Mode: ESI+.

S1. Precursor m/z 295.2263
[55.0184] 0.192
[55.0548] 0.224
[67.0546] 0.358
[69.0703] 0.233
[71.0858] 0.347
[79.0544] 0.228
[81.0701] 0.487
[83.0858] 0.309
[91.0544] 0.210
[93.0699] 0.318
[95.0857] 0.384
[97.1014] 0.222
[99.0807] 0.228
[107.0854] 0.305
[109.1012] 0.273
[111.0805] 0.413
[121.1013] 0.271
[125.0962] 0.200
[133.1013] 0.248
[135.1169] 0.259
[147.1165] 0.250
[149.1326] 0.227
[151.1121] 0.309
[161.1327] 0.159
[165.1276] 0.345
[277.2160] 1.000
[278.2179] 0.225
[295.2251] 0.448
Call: Ion formula C18H31O3+; adduct and structure open. tR 4.0 min.

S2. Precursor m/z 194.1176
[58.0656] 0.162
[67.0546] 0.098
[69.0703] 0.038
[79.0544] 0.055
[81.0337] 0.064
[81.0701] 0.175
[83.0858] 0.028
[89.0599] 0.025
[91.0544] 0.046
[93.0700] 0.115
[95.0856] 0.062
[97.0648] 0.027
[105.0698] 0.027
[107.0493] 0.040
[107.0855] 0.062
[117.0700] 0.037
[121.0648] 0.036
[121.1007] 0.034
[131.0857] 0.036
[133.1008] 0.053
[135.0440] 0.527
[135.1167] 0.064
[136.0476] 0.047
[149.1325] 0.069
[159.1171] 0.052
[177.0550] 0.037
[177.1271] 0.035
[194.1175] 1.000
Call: Ion formula C11H16NO2+; adduct and structure open. tR 4.0 min.
Ranked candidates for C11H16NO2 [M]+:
(4-carboxyphenyl)methyl-trimethylazanium, C[N+](C)(C)Cc1ccc(C(=O)O)cc1, p=0.30
none of these, p=0.70

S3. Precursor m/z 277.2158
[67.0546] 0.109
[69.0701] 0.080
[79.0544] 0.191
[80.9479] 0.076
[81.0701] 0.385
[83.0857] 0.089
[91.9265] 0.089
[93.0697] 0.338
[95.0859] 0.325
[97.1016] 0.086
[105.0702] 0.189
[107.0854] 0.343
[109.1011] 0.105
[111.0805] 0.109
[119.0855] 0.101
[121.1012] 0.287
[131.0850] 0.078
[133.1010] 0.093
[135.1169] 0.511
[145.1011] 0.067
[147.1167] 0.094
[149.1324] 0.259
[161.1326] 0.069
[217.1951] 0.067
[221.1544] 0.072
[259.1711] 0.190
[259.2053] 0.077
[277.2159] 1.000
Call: Ion formula C18H29O2+; adduct and structure open. tR 4.0 min.

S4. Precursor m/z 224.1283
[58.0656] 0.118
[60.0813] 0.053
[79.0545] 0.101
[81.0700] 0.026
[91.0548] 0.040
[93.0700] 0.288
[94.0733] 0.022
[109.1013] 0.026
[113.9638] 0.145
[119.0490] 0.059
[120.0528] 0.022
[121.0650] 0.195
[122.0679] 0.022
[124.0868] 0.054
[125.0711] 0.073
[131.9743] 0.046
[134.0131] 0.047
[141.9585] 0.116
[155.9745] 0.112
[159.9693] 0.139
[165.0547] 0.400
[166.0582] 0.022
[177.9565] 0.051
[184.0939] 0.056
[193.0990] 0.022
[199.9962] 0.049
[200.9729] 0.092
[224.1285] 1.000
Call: Ion formula C12H18NO3+; adduct and structure open. tR 4.1 min.

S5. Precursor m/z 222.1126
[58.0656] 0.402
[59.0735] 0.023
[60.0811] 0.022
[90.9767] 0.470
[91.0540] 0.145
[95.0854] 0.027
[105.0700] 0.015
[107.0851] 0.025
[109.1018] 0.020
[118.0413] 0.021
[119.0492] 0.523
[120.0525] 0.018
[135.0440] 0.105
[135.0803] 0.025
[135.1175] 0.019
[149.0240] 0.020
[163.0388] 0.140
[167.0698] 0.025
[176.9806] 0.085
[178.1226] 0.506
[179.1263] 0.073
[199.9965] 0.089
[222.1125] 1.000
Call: Ion formula C12H16NO3+; adduct and structure open. tR 4.1 min.
Ranked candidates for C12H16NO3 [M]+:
C[N+](C)(C)CC(=O)c1ccc(C(=O)O)cc1 (in silico), p=0.09
C[N+](C)(C)C(C(=O)O)C(=O)c1ccccc1 (in silico), p=0.07
none of these, p=0.84

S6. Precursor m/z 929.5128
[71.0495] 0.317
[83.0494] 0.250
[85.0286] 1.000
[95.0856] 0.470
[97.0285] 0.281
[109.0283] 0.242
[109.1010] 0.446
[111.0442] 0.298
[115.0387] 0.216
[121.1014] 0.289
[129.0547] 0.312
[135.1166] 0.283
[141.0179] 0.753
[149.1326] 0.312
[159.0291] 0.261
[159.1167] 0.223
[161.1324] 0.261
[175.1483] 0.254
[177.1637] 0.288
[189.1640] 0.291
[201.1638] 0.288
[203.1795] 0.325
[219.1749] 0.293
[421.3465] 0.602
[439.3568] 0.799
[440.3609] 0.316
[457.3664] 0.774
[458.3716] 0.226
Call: Ion formula C47H77O18+; adduct and structure open. Class: Prenol lipids. tR 4.1 min.

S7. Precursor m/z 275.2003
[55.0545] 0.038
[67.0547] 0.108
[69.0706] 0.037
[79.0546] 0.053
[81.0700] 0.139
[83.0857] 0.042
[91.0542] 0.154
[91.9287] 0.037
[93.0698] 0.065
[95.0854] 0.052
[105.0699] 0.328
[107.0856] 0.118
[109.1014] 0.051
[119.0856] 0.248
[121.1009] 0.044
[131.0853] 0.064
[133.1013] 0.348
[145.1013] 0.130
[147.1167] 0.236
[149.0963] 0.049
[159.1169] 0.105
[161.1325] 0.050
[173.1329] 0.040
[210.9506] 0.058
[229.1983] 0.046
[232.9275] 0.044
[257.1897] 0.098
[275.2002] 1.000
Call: Ion formula C18H27O2+; adduct and structure open. Class: Fatty Acyls. tR 4.1 min.

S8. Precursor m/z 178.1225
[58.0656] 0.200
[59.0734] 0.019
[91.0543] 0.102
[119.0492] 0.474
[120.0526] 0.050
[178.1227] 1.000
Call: Ion formula C11H16NO+; adduct and structure open. Class: Benzene and substituted derivatives. tR 4.1 min.
Ranked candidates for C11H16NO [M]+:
(3-formylphenyl)methyl-trimethylazanium, C[N+](C)(C)Cc1cccc(C=O)c1, p=0.34
(2-formylphenyl)methyl-trimethylazanium, C[N+](C)(C)Cc1ccccc1C=O, p=0.27
trimethyl(phenacyl)azanium, C[N+](C)(C)CC(=O)c1ccccc1, p=0.16
(4-formylphenyl)methyl-trimethylazanium, C[N+](C)(C)Cc1ccc(C=O)cc1, p=0.04
none of these, p=0.19

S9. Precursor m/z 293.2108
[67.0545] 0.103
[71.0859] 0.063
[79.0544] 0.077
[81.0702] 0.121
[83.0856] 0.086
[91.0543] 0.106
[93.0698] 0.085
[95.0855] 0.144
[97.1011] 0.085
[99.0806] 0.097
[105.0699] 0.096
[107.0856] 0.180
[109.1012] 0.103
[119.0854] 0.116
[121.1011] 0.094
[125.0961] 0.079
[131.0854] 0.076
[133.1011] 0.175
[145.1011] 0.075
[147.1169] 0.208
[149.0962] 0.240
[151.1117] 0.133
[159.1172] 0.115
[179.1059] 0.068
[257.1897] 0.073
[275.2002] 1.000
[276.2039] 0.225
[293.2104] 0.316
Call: Ion formula C18H29O3+; adduct and structure open. tR 4.2 min.

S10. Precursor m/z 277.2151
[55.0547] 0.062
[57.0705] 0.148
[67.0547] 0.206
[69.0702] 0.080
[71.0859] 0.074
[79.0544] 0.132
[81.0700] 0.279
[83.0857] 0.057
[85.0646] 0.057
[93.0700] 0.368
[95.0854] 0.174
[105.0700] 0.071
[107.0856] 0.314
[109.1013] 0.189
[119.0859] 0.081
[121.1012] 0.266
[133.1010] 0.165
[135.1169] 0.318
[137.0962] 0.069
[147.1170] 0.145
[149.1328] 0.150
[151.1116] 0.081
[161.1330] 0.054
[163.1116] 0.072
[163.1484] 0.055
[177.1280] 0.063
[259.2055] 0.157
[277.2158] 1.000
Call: Ion formula C18H29O2+; adduct and structure open. Class: Fatty Acyls. tR 4.3 min.

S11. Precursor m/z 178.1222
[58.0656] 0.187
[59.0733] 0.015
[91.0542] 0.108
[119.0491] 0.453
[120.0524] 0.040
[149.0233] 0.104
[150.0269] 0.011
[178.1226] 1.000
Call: Ion formula C11H16NO+; adduct and structure open. Class: Benzene and substituted derivatives. tR 4.3 min.
Ranked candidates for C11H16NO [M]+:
(3-formylphenyl)methyl-trimethylazanium, C[N+](C)(C)Cc1cccc(C=O)c1, p=0.34
(2-formylphenyl)methyl-trimethylazanium, C[N+](C)(C)Cc1ccccc1C=O, p=0.27
trimethyl(phenacyl)azanium, C[N+](C)(C)CC(=O)c1ccccc1, p=0.16
(4-formylphenyl)methyl-trimethylazanium, C[N+](C)(C)Cc1ccc(C=O)cc1, p=0.04
none of these, p=0.19

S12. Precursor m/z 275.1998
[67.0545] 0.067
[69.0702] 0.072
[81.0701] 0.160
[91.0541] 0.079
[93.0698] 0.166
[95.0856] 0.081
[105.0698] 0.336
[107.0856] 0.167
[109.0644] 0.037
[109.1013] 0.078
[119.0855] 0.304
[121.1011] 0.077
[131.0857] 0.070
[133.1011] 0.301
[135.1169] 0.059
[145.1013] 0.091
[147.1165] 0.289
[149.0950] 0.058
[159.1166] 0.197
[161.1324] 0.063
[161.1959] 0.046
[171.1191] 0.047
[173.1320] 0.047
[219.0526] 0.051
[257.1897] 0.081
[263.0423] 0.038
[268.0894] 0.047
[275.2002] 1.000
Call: Ion formula C18H27O2+; adduct and structure open. Class: Fatty Acyls. tR 4.4 min.

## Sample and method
Species: Mus musculus
Mass spectrometer: Q Exactive
Preparation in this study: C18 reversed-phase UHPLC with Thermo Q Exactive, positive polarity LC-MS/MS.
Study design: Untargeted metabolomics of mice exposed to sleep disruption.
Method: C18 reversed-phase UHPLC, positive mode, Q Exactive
Treatment: sleep disruption (group not specified)
Strain: C57BL/6N
Data set: ONR MouseStudy
